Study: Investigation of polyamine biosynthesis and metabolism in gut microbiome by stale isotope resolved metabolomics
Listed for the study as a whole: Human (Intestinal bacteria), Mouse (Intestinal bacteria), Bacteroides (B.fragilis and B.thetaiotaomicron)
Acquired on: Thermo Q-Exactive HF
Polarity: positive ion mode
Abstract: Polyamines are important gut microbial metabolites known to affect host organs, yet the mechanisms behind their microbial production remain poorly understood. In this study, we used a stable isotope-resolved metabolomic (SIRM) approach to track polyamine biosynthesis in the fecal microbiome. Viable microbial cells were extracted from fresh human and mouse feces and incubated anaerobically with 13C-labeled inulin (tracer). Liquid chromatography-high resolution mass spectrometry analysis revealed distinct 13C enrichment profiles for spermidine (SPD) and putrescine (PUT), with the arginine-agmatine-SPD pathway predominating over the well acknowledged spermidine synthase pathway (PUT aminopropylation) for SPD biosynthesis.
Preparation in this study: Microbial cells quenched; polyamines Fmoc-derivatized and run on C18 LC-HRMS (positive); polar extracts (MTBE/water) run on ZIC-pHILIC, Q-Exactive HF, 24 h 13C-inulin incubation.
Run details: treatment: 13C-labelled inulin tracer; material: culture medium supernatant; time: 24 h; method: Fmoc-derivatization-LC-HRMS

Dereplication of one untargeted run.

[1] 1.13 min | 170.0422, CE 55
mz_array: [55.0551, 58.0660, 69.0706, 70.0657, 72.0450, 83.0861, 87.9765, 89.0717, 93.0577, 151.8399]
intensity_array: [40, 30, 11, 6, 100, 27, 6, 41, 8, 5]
Ion C5H9NNaO4+, likely [M+Na]+ of C5H9NO4; structure open. This ion alone may not settle the call. Confidence 0.92.
Fragment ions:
- 55.0551 C4H7+ (CH2NNaO4 lost)
- 58.0660 C3H8N+ (C2HNaO4 lost)
- 72.0450 C3H6NO+ (C2H3NaO3 lost)

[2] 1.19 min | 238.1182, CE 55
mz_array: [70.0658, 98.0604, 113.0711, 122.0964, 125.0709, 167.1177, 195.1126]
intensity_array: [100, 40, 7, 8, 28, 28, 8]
Composition C11H16N3O3+; not identified further. Confidence 0.91.
Fragment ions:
- 70.0658 C4H8N+ (C7H8N2O3 lost)
- 98.0604 C5H8NO+ (C6H8N2O2 lost)
- 113.0711 C5H9N2O+ (C6H7NO2 lost)
- 122.0964 C8H12N+ (C3H4N2O3 lost)
- 125.0709 C6H9N2O+ (C5H7NO2 lost)
- 167.1177 C9H15N2O+ (C2HNO2 lost)
- 195.1126 C10H15N2O2+ (HNCO lost)

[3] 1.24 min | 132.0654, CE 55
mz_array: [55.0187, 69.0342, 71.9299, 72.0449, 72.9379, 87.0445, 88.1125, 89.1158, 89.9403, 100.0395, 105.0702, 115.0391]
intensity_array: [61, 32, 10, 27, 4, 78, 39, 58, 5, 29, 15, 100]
Ion C5H10NO3+, likely [M+H]+ of C5H9NO3; structure open. Confidence 0.92.
Chance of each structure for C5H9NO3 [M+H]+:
- 0.46 Methyl Succinamate, COC(=O)CCC(N)=O
- 0.54 not listed
Fragment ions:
- 55.0187 C3H3O+ (C2H7NO2 lost)
- 69.0342 C4H5O+ (CH5NO2 lost)
- 72.0449 C3H6NO+ (C2H4O2 lost)
- 87.0445 C4H7O2+ (CH3NO lost)
- 100.0395 C4H6NO2+ (CH4O lost)
- 115.0391 C5H7O3+ (NH3 lost)

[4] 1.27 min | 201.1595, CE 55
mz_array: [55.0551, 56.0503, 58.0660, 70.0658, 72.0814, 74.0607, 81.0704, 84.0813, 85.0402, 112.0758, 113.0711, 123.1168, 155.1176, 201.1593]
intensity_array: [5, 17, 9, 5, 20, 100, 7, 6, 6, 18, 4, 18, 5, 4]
Ion C10H21N2O2+, likely [M+H]+ of C10H20N2O2; structure open. Confidence 0.93.
Chance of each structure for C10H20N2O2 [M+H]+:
- 0.46 N-(1-hydroxy-2,2,6,6-tetramethylpiperidin-4-yl)formamide, CC1(C)CC(NC=O)CC(C)(C)N1O
- 0.07 CC1C(=NO)CC(C)(C)N(O)C1(C)C
- 0.06 1-hydroxy-4-methanimidoyl-2,2,6,6-tetramethylpiperidin-4-ol, CC1(C)CC(O)(C=N)CC(C)(C)N1O
- 0.41 not listed
Fragment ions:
- 55.0551 C4H7+ (C6H14N2O2 lost)
- 56.0503 C3H6N+ (C7H15NO2 lost)
- 58.0660 C3H8N+ (C7H13NO2 lost)
- 70.0658 C4H8N+ (C6H13NO2 lost)
- 72.0814 C4H10N+ (C6H11NO2 lost)
- 74.0607 C3H8NO+ (C7H13NO lost)
- 81.0704 C6H9+ (C4H12N2O2 lost)
- 84.0813 C5H10N+ (C5H11NO2 lost)
- 85.0402 C3H5N2O+ (C7H16O lost)
- 112.0758 C6H10NO+ (C4H11NO lost)
- 113.0711 C5H9N2O+ (C5H12O lost)
- 123.1168 C9H15+ (CH6N2O2 lost)
- 155.1176 C8H15N2O+ (C2H6O lost)
- 201.1593 precursor

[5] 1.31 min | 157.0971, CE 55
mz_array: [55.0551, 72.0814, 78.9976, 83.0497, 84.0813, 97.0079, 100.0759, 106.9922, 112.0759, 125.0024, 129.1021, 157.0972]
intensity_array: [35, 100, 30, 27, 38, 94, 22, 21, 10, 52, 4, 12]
Ion C7H13N2O2+, likely [M+H]+ of C7H12N2O2; structure open. Confidence 0.95.
Chance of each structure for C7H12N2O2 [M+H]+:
- 0.09 CC(C)C1NC(=O)CNC1=O
- 0.04 3-propylpiperazine-2,5-dione, CCCC1NC(=O)CNC1=O
- 0.87 not listed
Fragment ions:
- 55.0551 C4H7+ (C3H6N2O2 lost)
- 72.0814 C4H10N+ (C3H3NO2 lost)
- 83.0497 C5H7O+ (C2H6N2O lost)
- 84.0813 C5H10N+ (C2H3NO2 lost)
- 100.0759 C5H10NO+ (C2H3NO lost)
- 112.0759 C6H10NO+ (CH3NO lost)
- 129.1021 C6H13N2O+ (CO lost)
- 157.0972 precursor

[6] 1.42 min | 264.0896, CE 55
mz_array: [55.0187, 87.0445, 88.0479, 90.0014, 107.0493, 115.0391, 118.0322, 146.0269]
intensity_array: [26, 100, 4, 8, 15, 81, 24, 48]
Ion formula probably C10H18NO5S+. Confidence 0.53.
Fragment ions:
- 55.0187 C3H3O+
- 87.0445 C4H7O2+ (C6H11NO3S lost)
- 90.0014 C2H4NOS+ (C8H14O4 lost)
- 107.0493 C7H7O+ (C3H11NO4S lost)
- 115.0391 C5H7O3+ (C5H11NO2S lost)
- 118.0322 C4H8NOS+ (C6H10O4 lost)
- 146.0269 C5H8NO2S+ (C5H10O3 lost)

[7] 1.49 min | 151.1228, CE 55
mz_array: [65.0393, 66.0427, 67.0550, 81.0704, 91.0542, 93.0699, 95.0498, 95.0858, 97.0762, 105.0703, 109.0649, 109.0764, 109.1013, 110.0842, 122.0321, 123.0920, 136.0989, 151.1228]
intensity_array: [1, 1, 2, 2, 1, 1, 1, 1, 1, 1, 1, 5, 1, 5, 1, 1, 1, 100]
Composition C9H15N2+; not identified further. Confidence 0.98.
Fragment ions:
- 65.0393 C5H5+ (C4H10N2 lost)
- 67.0550 C5H7+ (C4H8N2 lost)
- 81.0704 C6H9+ (C3H6N2 lost)
- 91.0542 C7H7+ (C2H8N2 lost)
- 93.0699 C7H9+ (C2H6N2 lost)
- 95.0858 C7H11+ (C2H4N2 lost)
- 97.0762 C5H9N2+ (C4H6 lost)
- 105.0703 C8H9+ (CH6N2 lost)
- 109.0764 C6H9N2+ (C3H6 lost)
- 109.1013 C8H13+ (CH2N2 lost)
- 123.0920 C7H11N2+ (C2H4 lost)
- 136.0989 C8H12N2+•
- 151.1228 precursor

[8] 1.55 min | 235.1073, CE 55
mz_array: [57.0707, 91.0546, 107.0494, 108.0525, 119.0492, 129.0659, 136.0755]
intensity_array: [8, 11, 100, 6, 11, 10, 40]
Level 3: related to the [M+H]+ ion of Cyclo(Tyr-Leu), CC(C)CC1NC(=O)C(Cc2ccc(O)cc2)NC1=O, with -C3H6 (-42.0470 Da). Formula C12H14N2O3, [M+H]+. The link is tentative.
Fragment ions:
- 91.0546 C7H7+ (C5H8N2O3 lost)
- 107.0494 C7H7O+ (C5H8N2O2 lost)
- 119.0492 C8H7O+ (C4H8N2O2 lost)
- 129.0659 C5H9N2O2+ (C7H6O lost)
- 136.0755 C8H10NO+ (C4H5NO2 lost)

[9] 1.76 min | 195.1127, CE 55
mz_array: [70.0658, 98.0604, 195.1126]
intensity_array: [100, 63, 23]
Composition C10H15N2O2+; not identified further. Confidence 1.00.
Fragment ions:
- 70.0658 C4H8N+ (C6H7NO2 lost)
- 98.0604 C5H8NO+ (C5H7NO lost)
- 195.1126 precursor

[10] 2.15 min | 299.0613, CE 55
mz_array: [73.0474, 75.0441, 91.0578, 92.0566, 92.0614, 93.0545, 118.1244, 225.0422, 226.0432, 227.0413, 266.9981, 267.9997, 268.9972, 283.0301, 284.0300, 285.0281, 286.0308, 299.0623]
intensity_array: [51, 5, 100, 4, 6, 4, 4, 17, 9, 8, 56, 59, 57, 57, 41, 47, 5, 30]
Not annotated.

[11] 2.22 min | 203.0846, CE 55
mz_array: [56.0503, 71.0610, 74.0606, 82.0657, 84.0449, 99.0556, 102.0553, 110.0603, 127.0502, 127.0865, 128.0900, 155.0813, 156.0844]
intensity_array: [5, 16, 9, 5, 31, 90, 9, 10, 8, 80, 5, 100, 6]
Ion C8H15N2O2S+, likely [M+H]+ of C8H14N2O2S; structure open. Confidence 0.93.
Chance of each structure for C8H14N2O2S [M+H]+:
- 0.18 3-methyl-6-(2-methylsulfanylethyl)piperazine-2,5-dione, CSCCC1NC(=O)C(C)NC1=O (in silico)
- 0.82 not listed
Fragment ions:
- 56.0503 C3H6N+ (C5H9NO2S lost)
- 71.0610 C3H7N2+ (C5H8O2S lost)
- 74.0606 C3H8NO+ (C5H7NOS lost)
- 82.0657 C5H8N+ (C3H7NO2S lost)
- 84.0449 C4H6NO+ (C4H9NOS lost)
- 99.0556 C4H7N2O+ (C4H8OS lost)
- 102.0553 C4H8NO2+ (C4H7NS lost)
- 110.0603 C6H8NO+ (C2H7NOS lost)
- 127.0502 C5H7N2O2+ (C3H8S lost)
- 127.0865 C6H11N2O+ (C2H4OS lost)
- 155.0813 C7H11N2O2+ (CH4S lost)

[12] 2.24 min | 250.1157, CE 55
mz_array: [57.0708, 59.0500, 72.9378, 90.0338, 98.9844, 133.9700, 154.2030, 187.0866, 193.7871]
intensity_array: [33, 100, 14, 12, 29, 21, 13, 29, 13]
Ion C10H17N3NaO3+, likely [M+Na]+ of C10H17N3O3; structure open. This ion alone may not settle the call. Confidence 0.90.
Fragment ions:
- 57.0708 C4H9+ (C6H8N3NaO3 lost)
- 59.0500 C3H7O+ (C7H10N3NaO2 lost)
- 90.0338 C6H4N+ (C4H13N2NaO3 lost)

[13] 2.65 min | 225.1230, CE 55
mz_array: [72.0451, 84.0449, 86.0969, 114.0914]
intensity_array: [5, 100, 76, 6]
Composition C11H17N2O3+; not identified further. Confidence 1.00.
Chance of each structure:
- 0.14 Pyroglutamylleucine, CC(C)CC(NC(=O)C1CCC(=O)N1)C(=O)O as [M+H-H2O]+
- 0.13 CC(C)CC1NC(=O)C(CCC(=O)O)NC1=O as [M+H-H2O]+
- 0.03 CC(C)CC1NC(=O)C2CC(=O)CN2C1=O as [M+H]+ (in silico)
- 0.70 not listed
Fragment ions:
- 72.0451 C3H6NO+ (C8H11NO2 lost)
- 84.0449 C4H6NO+ (C7H11NO2 lost)
- 86.0969 C5H12N+ (C6H5NO3 lost)
- 114.0914 C6H12NO+ (C5H5NO2 lost)

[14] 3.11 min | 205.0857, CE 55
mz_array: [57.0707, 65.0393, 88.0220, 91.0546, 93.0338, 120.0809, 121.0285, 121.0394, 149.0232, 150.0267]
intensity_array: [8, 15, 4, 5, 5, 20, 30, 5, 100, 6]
Neutral formula C12H14O4 ([M+H-H2O]+); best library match Diethyl phthalate, SMILES CCOC(=O)c1ccccc1C(=O)OCC.
Fragment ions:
- 57.0707 C4H9+ (C8H4O3 lost)
- 65.0393 C5H5+ (C7H8O3 lost)
- 93.0338 C6H5O+ (C6H8O2 lost)
- 121.0285 C7H5O2+ (C5H8O lost)
- 149.0232 C8H5O3+ (C4H8 lost)

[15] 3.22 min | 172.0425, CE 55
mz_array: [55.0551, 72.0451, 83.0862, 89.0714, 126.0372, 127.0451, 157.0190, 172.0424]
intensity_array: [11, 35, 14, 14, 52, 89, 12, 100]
Ion C7H10NO2S+, likely [M+H]+ of C7H9NO2S; structure open. Confidence 0.99.
Fragment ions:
- 55.0551 C4H7+ (C3H3NO2S lost)
- 72.0451 C3H6NO+ (C4H4OS lost)
- 126.0372 C6H8NS+ (CH2O2 lost)
- 157.0190 C6H7NO2S+•
- 172.0424 precursor

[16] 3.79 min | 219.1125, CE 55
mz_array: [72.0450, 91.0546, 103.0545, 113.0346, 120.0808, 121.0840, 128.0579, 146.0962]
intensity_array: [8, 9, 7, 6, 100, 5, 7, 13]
Ion C12H15N2O2+, likely [M+H]+ of C12H14N2O2; structure open. Confidence 0.99.
Chance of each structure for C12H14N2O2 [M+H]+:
- 0.45 Cyclo(L-Phe-Ala), CC1NC(=O)C(Cc2ccccc2)NC1=O
- 0.55 not listed
Fragment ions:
- 72.0450 C3H6NO+ (C9H9NO lost)
- 91.0546 C7H7+ (C5H8N2O2 lost)
- 103.0545 C8H7+ (C4H8N2O2 lost)
- 113.0346 C4H5N2O2+ (C8H10 lost)
- 120.0808 C8H10N+ (C4H5NO2 lost)
- 146.0962 C10H12N+ (C2H3NO2 lost)

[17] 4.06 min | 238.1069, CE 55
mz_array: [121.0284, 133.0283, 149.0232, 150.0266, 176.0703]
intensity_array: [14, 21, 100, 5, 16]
Ion C12H16NO4+, likely [M+H]+ of C12H15NO4; structure open. Confidence 0.97.
Chance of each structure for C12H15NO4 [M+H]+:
- 0.20 CN(C)C(=O)c1ccccc1C(=O)OCCO (in silico)
- 0.80 not listed
Fragment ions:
- 121.0284 C7H5O2+ (C5H11NO2 lost)
- 133.0283 C8H5O2+ (C4H11NO2 lost)
- 149.0232 C8H5O3+ (C4H11NO lost)
- 176.0703 C10H10NO2+ (C2H6O2 lost)

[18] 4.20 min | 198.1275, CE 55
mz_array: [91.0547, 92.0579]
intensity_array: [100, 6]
Composition C14H16N+; not identified further. Confidence 1.00.
Fragment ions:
- 91.0547 C7H7+ (C7H9N lost)

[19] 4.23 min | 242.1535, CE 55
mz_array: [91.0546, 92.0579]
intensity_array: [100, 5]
Composition C16H20NO+; not identified further. Confidence 1.00.
Fragment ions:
- 91.0546 C7H7+ (C9H13NO lost)

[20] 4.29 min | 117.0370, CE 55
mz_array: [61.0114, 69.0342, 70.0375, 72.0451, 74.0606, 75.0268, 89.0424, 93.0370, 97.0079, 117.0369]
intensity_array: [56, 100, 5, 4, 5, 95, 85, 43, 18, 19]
Composition C5H9OS+; not identified further. Confidence 1.00.
Chance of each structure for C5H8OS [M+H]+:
- 0.23 3-methylsulfanylbut-2-enal, CSC(C)=CC=O
- 0.12 CSC=C(C)C=O (in silico)
- 0.09 2-methylsulfanylbut-2-enal, CC=C(C=O)SC
- 0.04 S-methyl 2-methylprop-2-enethioate, C=C(C)C(=O)SC
- 0.52 not listed
Fragment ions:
- 61.0114 C2H5S+ (C3H4O lost)
- 69.0342 C4H5O+ (CH4S lost)
- 75.0268 C3H7S+ (C2H2O lost)
- 89.0424 C4H9S+ (CO lost)
- 117.0369 precursor

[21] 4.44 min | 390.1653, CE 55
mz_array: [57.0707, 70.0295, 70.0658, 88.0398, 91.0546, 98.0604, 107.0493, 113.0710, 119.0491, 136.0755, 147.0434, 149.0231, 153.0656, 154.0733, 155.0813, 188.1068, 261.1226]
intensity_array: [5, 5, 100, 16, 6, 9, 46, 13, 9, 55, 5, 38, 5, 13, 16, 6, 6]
Ion C19H24N3O6+, likely [M+H]+ of C19H23N3O6; structure open. Confidence 0.93.
Fragment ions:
- 57.0707 C4H9+
- 70.0295 C3H4NO+
- 70.0658 C4H8N+
- 88.0398 C3H6NO2+
- 91.0546 C7H7+
- 98.0604 C5H8NO+
- 107.0493 C7H7O+
- 113.0710 C5H9N2O+
- 119.0491 C8H7O+
- 136.0755 C8H10NO+
- 147.0434 C9H7O2+
- 149.0231 C8H5O3+
- 153.0656 C7H9N2O2+
- 154.0733 C7H10N2O2+•
- 155.0813 C7H11N2O2+
- 188.1068 C12H14NO+

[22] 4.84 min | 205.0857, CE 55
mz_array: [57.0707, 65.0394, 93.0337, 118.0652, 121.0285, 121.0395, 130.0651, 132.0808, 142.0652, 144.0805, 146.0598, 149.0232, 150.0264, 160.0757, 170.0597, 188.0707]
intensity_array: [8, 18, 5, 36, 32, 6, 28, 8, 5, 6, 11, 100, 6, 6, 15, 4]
Composition C12H13O3+; not identified further. Confidence 0.92.
Chance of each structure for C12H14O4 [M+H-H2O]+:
- 0.07 Monobutyl phthalate, CCCCOC(=O)c1ccccc1C(=O)O
- 0.04 Diethyl phthalate, CCOC(=O)c1ccccc1C(=O)OCC
- 0.89 not listed
Fragment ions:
- 57.0707 C4H9+ (C8H4O3 lost)
- 65.0394 C5H5+ (C7H8O3 lost)
- 93.0337 C6H5O+ (C6H8O2 lost)
- 121.0285 C7H5O2+ (C5H8O lost)
- 149.0232 C8H5O3+ (C4H8 lost)

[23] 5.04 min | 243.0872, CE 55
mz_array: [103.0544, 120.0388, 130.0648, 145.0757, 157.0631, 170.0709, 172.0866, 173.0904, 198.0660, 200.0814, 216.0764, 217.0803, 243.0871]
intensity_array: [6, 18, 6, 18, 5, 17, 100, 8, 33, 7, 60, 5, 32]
Best structure, with high confidence: lumichrome, Cc1cc2nc3[nH]c(=O)[nH]c(=O)c3nc2cc1C (C12H10N4O2, [M+H]+). Likely class: Pteridines and derivatives. Confidence 0.92.
Chance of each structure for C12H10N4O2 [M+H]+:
- 0.92 lumichrome, Cc1cc2nc3[nH]c(=O)[nH]c(=O)c3nc2cc1C
- 0.08 not listed
Fragment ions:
- 103.0544 C8H7+ (C4H4N4O2 lost)
- 130.0648 C9H8N+ (C3H3N3O2 lost)
- 145.0757 C9H9N2+ (C3H2N2O2 lost)
- 170.0709 C10H8N3+ (C2H3NO2 lost)
- 172.0866 C10H10N3+ (C2HNO2 lost)
- 198.0660 C11H8N3O+ (CH3NO lost)
- 200.0814 C11H10N3O+ (HNCO lost)
- 216.0764 C11H10N3O2+ (HCN lost)
- 243.0871 precursor

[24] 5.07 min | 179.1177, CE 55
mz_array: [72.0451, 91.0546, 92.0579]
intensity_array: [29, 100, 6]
Composition C10H15N2O+; not identified further. Likely class: Benzene and substituted derivatives. Confidence 1.00.
Fragment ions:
- 72.0451 C3H6NO+ (C7H9N lost)
- 91.0546 C7H7+ (C3H8N2O lost)

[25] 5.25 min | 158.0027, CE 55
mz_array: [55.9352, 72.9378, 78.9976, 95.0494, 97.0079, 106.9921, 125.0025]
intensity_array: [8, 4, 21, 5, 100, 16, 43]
Not annotated.

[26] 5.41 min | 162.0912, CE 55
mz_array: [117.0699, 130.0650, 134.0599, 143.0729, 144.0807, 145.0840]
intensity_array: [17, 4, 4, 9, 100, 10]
Ion C10H12NO+, likely [M+H]+ of C10H11NO; structure open. Likely class: Indoles and derivatives. Confidence 0.95.
Chance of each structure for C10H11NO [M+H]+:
- 0.31 Indole-3-ethanol, OCCc1c[nH]c2ccccc12
- 0.03 2-(2H-isoindol-5-yl)ethanol, OCCc1ccc2c[nH]cc2c1
- 0.66 not listed
Fragment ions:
- 117.0699 C9H9+ (CH3NO lost)
- 130.0650 C9H8N+ (CH4O lost)
- 134.0599 C8H8NO+ (C2H4 lost)
- 144.0807 C10H10N+ (H2O lost)

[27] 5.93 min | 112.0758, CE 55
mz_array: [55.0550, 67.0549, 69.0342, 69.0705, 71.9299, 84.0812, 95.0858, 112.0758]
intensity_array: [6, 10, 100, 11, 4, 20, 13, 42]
Composition C6H10NO+; not identified further. Likely class: Pyrrolidines. Confidence 1.00.
Fragment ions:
- 55.0550 C4H7+ (C2H3NO lost)
- 67.0549 C5H7+ (CH3NO lost)
- 69.0342 C4H5O+ (C2H5N lost)
- 69.0705 C5H9+ (HNCO lost)
- 84.0812 C5H10N+ (CO lost)
- 112.0758 precursor

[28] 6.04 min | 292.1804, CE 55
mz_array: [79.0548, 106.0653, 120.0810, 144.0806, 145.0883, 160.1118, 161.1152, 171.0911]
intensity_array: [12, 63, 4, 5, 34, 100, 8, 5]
Composition C19H22N3+; not identified further. Confidence 0.99.
Chance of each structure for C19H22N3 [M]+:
- 0.30 CN(N=CC1=[N+](C)c2ccccc2C1(C)C)c1ccccc1
- 0.70 not listed
Fragment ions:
- 79.0548 C6H7+
- 106.0653 C7H8N+ (C12H14N2 lost)
- 120.0810 C8H10N+ (C11H12N2 lost)
- 144.0806 C10H10N+ (C9H12N2 lost)
- 145.0883 C10H11N+•
- 160.1118 C11H14N+ (C8H8N2 lost)
- 171.0911 C11H11N2+ (C8H11N lost)

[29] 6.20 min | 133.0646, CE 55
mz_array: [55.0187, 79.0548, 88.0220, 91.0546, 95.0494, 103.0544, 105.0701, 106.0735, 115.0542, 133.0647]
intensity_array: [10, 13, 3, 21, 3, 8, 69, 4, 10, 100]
Composition C9H9O+; not identified further. Confidence 1.00.
Fragment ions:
- 55.0187 C3H3O+ (C6H6 lost)
- 79.0548 C6H7+ (C3H2O lost)
- 91.0546 C7H7+ (C2H2O lost)
- 95.0494 C6H7O+ (C3H2 lost)
- 103.0544 C8H7+ (CH2O lost)
- 105.0701 C8H9+ (CO lost)
- 115.0542 C9H7+ (H2O lost)
- 133.0647 precursor
